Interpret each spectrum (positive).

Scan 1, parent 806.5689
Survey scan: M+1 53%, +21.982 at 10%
86.0970 6 (C5H12N+)
125.0000 3
184.0735 100 (C5H15NO4P+)
Result: Lipid PC 38:6 (C46H80NO8P, [M+H]+); chains and positions are not fixed. Confidence 0.97. RT 1.8 min. CE 30.

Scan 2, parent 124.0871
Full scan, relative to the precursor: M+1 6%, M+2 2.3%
81.0534 1
83.0610 11 (C4H7N2+ loss of C2H3N)
107.0607 3 (C6H7N2+ loss of NH3)
124.0872 100 (C6H10N3+ precursor)
Result: Ion formula C6H10N3+; adduct and structure open. Confidence 1.00. RT 1.8 min. CE 30.

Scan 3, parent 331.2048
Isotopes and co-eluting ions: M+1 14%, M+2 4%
76.0222 2
81.0705 2
95.0861 2
97.0111 5 (C5H5S+)
122.0273 2
132.0115 5 (C4H6NO2S+)
137.0420 4 (C8H9S+)
173.1326 5 (C13H17+)
175.1481 2
191.1431 4 (C13H19O+)
210.1853 100 (C13H24NO+)
225.1307 7 (C13H21OS+)
227.1463 3
242.1573 3
251.1464 21 (C15H23OS+ loss of CH8N2O2)
252.1959 2
268.1730 42 (C15H26NOS+ loss of CH5NO2)
285.1995 9 (C15H29N2OS+ loss of CH2O2)
286.1835 26 (C15H28NO2S+ loss of CH3NO)
314.1783 28 (C16H28NO3S+ loss of NH3)
331.2051 19 (C16H31N2O3S+ precursor)
Result: Ion formula C16H31N2O3S+; adduct and structure open. Class: Carboxylic acids and derivatives. Confidence 0.96. RT 1.8 min. CE 30.

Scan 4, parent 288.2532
57.0706 8 (C4H9+)
70.0658 8 (C4H8N+)
71.0862 9 (C5H11+)
85.1018 5 (C6H13+)
88.0763 48 (C4H10NO+)
106.0867 100 (C4H12NO2+)
226.2532 3
227.2005 16 (C14H27O2+ loss of C2H7NO)
270.2791 10
Result: [M+H]+, C16H33NO3, CCCCCCCCCCCC(=O)N(CCO)CCO, Lauryl diethanolamide [level 2] Branching and double-bond position are not determined by this spectrum. (Lipids and lipid-like molecules / Fatty Acyls). RT 1.8 min. CE 30.

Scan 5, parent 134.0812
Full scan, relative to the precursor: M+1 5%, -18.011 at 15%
56.0502 22 (C3H6N+ loss of C2H6O3)
74.0607 100 (C3H8NO+ loss of C2H4O2)
88.0399 4
102.0554 5 (C4H8NO2+ loss of CH4O)
107.0859 4
116.0707 4
134.0810 11 (C5H12NO3+ precursor)
Result: C5H12NO3+; most likely C5H11NO3 as [M+H]+. No structure assigned. Class: Carboxylic acids and derivatives. Confidence 0.97. RT 1.8 min. CE 30.
Candidates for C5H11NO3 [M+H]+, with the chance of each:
  methyl (2S,3S)-2-amino-3-hydroxybutanoate, COC(=O)C(N)C(C)O: 14%
  methyl (2S)-2-amino-4-hydroxybutanoate, COC(=O)C(N)CCO (in silico): 3%
  none of these: 83%

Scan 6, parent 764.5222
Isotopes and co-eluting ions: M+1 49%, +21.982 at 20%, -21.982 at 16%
55.0550 14 (C4H7+)
57.0706 63 (C4H9+)
67.0549 55 (C5H7+)
69.0706 25 (C5H9+)
71.0862 68 (C5H11+)
79.0549 39 (C6H7+)
81.0705 80 (C6H9+)
83.0861 44 (C6H11+)
85.1018 53 (C6H13+)
91.0548 64 (C7H7+)
93.0704 59 (C7H9+)
95.0861 97 (C7H11+)
97.1017 26 (C7H13+)
105.0703 45 (C8H9+)
107.0859 25 (C8H11+)
109.1016 56 (C8H13+)
117.0701 37 (C9H9+)
119.0858 43 (C9H11+)
120.9664 14
121.1015 19 (C9H13+)
123.1171 29 (C9H15+)
129.0701 19 (C10H9+)
131.0856 54 (C10H11+)
133.1013 28 (C10H13+)
135.1170 12 (C10H15+)
143.0856 20 (C11H11+)
145.1012 32 (C11H13+)
147.1167 15 (C11H15+)
157.1013 15 (C12H13+)
159.1169 22 (C12H15+)
164.0083 14
239.2368 21 (C16H31O+)
313.2736 37 (C19H37O3+)
354.2793 19 (C24H36NO+)
560.2631 14
623.5031 100
Result: Level 3: PE 38:6 | C43H74NO8P | [M+H]+. RT 1.8 min. CE 30.

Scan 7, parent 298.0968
61.0114 2 (C2H5S+)
97.0287 2 (C5H5O2+)
136.0619 100 (C5H6N5+ protonated adenine)
145.0320 3 (C6H9O2S+)
163.0426 2 (C6H11O3S+ (piece *C1OC(CSC)C(O)C1O))
218.2118 3
Result: 5'-methylthioadenosine, C11H15N5O3S, [M+H]+, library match (level 2). SMILES CSCC1OC(n2cnc3c(N)ncnc32)C(O)C1O. Compound class: Nucleosides, nucleotides, and analogues / 5-deoxyribonucleosides. RT 1.8 min. CE 30.

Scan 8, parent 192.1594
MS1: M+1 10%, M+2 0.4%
59.0499 2 (C3H7O+)
98.0969 13 (C6H12N+ loss of C3H10O3)
116.1073 8 (C6H14NO+ loss of C3H8O2)
156.1384 18 (C9H18NO+ loss of 2 H2O)
174.1490 81 (C9H20NO2+ loss of H2O)
192.1596 100 (C9H22NO3+ precursor)
Result: Triisopropanolamine, C9H21NO3, [M+H]+, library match (level 2). SMILES C(C)(O)CN(CC(C)O)CC(C)O. RT 1.8 min. CE 30.

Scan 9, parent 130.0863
52.9416 3
54.0284 3
56.0501 12 (C3H6N+ loss of C3H6O2)
57.0706 37 (C4H9+ loss of C2H3NO2)
58.0658 4 (C3H8N+ loss of C3H4O2)
70.0658 9 (C4H8N+ loss of C2H4O2)
72.0817 3 (C4H10N+ loss of C2H2O2)
74.0971 43 (C4H12N+ loss of C2O2)
81.0579 4
84.0449 8 (C4H6NO+ loss of C2H6O)
84.0815 8 (C5H10N+ loss of CH2O2)
85.0528 15
86.0607 5 (C4H8NO+ loss of C2H4O)
100.0761 4 (C5H10NO+ loss of CH2O)
103.0548 5
104.0261 4
112.0761 21 (C6H10NO+ loss of H2O)
112.1125 7
130.0864 100 (C6H12NO2+ precursor)
Result: Ion formula C6H12NO2+; adduct and structure open. Confidence 0.99. RT 1.8 min. CE 30.

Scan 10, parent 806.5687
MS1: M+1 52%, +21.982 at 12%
86.0970 6 (C5H12N+)
125.0000 3
184.0735 100 (C5H15NO4P+)
Result: Lipid PC 38:6 (C46H80NO8P, [M+H]+); chains and positions are not fixed. Confidence 0.97. RT 1.8 min. CE 30.

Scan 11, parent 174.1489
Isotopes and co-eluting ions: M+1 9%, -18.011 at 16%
55.0550 1
58.0658 1
59.0498 2
69.0705 1 (C5H9+)
81.0704 1 (C6H9+ loss of C3H11NO2)
86.0606 1
96.0813 1 (C6H10N+ loss of C3H10O2)
98.0969 11 (C6H12N+ loss of C3H8O2)
114.0916 1 (C6H12NO+ loss of C3H8O)
116.1073 6 (C6H14NO+ loss of C3H6O)
138.1278 1 (C9H16N+ loss of 2 H2O)
156.1384 11 (C9H18NO+ loss of H2O)
174.1490 100 (C9H20NO2+ precursor)
Result: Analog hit: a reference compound | CC(CO)NCCCCCC(=O)O | [M+H]+ | delta -15.9949 | -O. That gives C9H19NO2 ([M+H]+). The scaffold is a hypothesis. May be an in-source fragment of scan 8. RT 1.8 min. CE 30.

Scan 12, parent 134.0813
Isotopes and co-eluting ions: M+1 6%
56.0502 18 (C3H6N+ loss of C2H6O3)
74.0607 100 (C3H8NO+ loss of C2H4O2)
84.0450 3
88.0398 6 (C3H6NO2+ loss of C2H6O)
98.0968 3
102.0554 2
116.0709 5 (C5H10NO2+ loss of H2O)
134.0813 12 (C5H12NO3+ precursor)
Result: C5H12NO3+; most likely C5H11NO3 as [M+H]+. No structure assigned. Class: Carboxylic acids and derivatives. Confidence 0.98. RT 1.8 min. CE 30.
Candidates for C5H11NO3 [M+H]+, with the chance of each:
  methyl (2S,3S)-2-amino-3-hydroxybutanoate, COC(=O)C(N)C(C)O: 14%
  methyl (2S)-2-amino-4-hydroxybutanoate, COC(=O)C(N)CCO (in silico): 3%
  none of these: 83%

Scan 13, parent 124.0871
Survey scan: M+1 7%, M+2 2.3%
81.0534 1
83.0610 12 (C4H7N2+ loss of C2H3N)
107.0608 3 (C6H7N2+ loss of NH3)
124.0872 100 (C6H10N3+ precursor)
Result: Ion formula C6H10N3+; adduct and structure open. Confidence 1.00. RT 1.8 min. CE 30.

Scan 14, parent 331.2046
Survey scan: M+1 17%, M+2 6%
76.0222 2
95.0861 2
97.0111 5 (C5H5S+)
132.0115 5 (C4H6NO2S+)
137.0420 5 (C8H9S+)
151.0576 2
173.1326 5 (C13H17+)
175.1482 2
191.1430 4
210.1853 100 (C13H24NO+)
225.1308 8 (C13H21OS+)
227.1464 3
242.1574 2
251.1464 23 (C15H23OS+ loss of CH8N2O2)
252.1956 3
268.1730 45 (C15H26NOS+ loss of CH5NO2)
285.1995 9 (C15H29N2OS+ loss of CH2O2)
286.1835 26 (C15H28NO2S+ loss of CH3NO)
314.1783 26 (C16H28NO3S+ loss of NH3)
331.2051 18 (C16H31N2O3S+ precursor)
Result: Ion formula C16H31N2O3S+; adduct and structure open. Class: Carboxylic acids and derivatives. Confidence 0.96. RT 1.8 min. CE 30.

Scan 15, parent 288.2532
57.0706 6 (C4H9+)
70.0658 8 (C4H8N+)
71.0862 5 (C5H11+)
85.1018 4 (C6H13+)
88.0763 66 (C4H10NO+)
106.0867 100 (C4H12NO2+)
226.2529 6
227.2006 29 (C14H27O2+ loss of C2H7NO)
270.2432 4 (C16H32NO2+ loss of H2O)
270.2790 17
Result: [M+H]+ of Lauryl diethanolamide (C16H33NO3); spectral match. CCCCCCCCCCCC(=O)N(CCO)CCO Branching and double-bond position are not determined by this spectrum. (Lipids and lipid-like molecules / Fatty Acyls). RT 1.8 min. CE 30.

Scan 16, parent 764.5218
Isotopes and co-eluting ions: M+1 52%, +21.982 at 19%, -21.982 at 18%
55.0550 13 (C4H7+)
57.0706 79 (C4H9+)
67.0549 59 (C5H7+)
69.0706 27 (C5H9+)
71.0862 71 (C5H11+)
79.0549 43 (C6H7+)
81.0705 81 (C6H9+)
83.0861 47 (C6H11+)
85.1018 54 (C6H13+)
91.0548 74 (C7H7+)
93.0704 60 (C7H9+)
95.0861 100 (C7H11+)
97.1017 25 (C7H13+)
105.0703 46 (C8H9+)
107.0859 28 (C8H11+)
109.1015 55 (C8H13+)
117.0701 43 (C9H9+)
119.0858 46 (C9H11+)
121.1014 20 (C9H13+)
123.1171 26 (C9H15+)
129.0701 20 (C10H9+)
131.0856 56 (C10H11+)
133.1013 26 (C10H13+)
137.1326 12 (C10H17+)
143.0856 18 (C11H11+)
145.1012 33 (C11H13+)
147.1167 13 (C11H15+)
157.1013 14 (C12H13+)
159.1168 20 (C12H15+)
164.0083 13
171.1168 13 (C13H15+)
239.2369 21 (C16H31O+)
313.2736 31 (C19H37O3+)
354.2789 20
560.2634 15
623.5031 88
Result: Fragments are those of a phosphatidylethanolamine. Mass fits PE 38:6, C43H74NO8P, as [M+H]+. RT 1.9 min. CE 30.

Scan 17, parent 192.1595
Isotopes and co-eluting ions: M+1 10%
59.0498 2 (C3H7O+)
98.0969 12 (C6H12N+ loss of C3H10O3)
114.0916 2 (C6H12NO+ loss of C3H10O2)
116.1073 8 (C6H14NO+ loss of C3H8O2)
156.1384 18 (C9H18NO+ loss of 2 H2O)
174.1490 78 (C9H20NO2+ loss of H2O)
192.1596 100 (C9H22NO3+ precursor)
Result: Neutral formula C9H21NO3 ([M+H]+); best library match Triisopropanolamine, SMILES CC(O)CN(CC(C)O)CC(C)O. RT 1.9 min. CE 30.

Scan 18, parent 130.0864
56.0502 16 (C3H6N+ loss of C3H6O2)
57.0706 84 (C4H9+ loss of C2H3NO2)
70.0658 27 (C4H8N+ loss of C2H4O2)
74.0971 74 (C4H12N+ loss of C2O2)
84.0450 28 (C4H6NO+ loss of C2H6O)
84.0814 11 (C5H10N+ loss of CH2O2)
85.0527 20
86.0605 20 (C4H8NO+ loss of C2H4O)
88.0398 17 (C3H6NO2+ loss of C3H6)
88.0761 9 (C4H10NO+ loss of C2H2O)
101.1042 9
103.0545 13
112.0762 15 (C6H10NO+ loss of H2O)
112.1126 15
114.0602 9
130.0864 100 (C6H12NO2+ precursor)
Result: Ion formula C6H12NO2+; adduct and structure open. Confidence 0.99. RT 1.9 min. CE 30.

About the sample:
Organism: Mus musculus
Acquired on: Thermo Q Exactive HF-X Orbitrap
Sample metadata: treatment: fed (control); genotype: wild type; extract: acetonitrile/methanol/water 4/4/2; material: Liver; method: HILIC positive mode
Dataset: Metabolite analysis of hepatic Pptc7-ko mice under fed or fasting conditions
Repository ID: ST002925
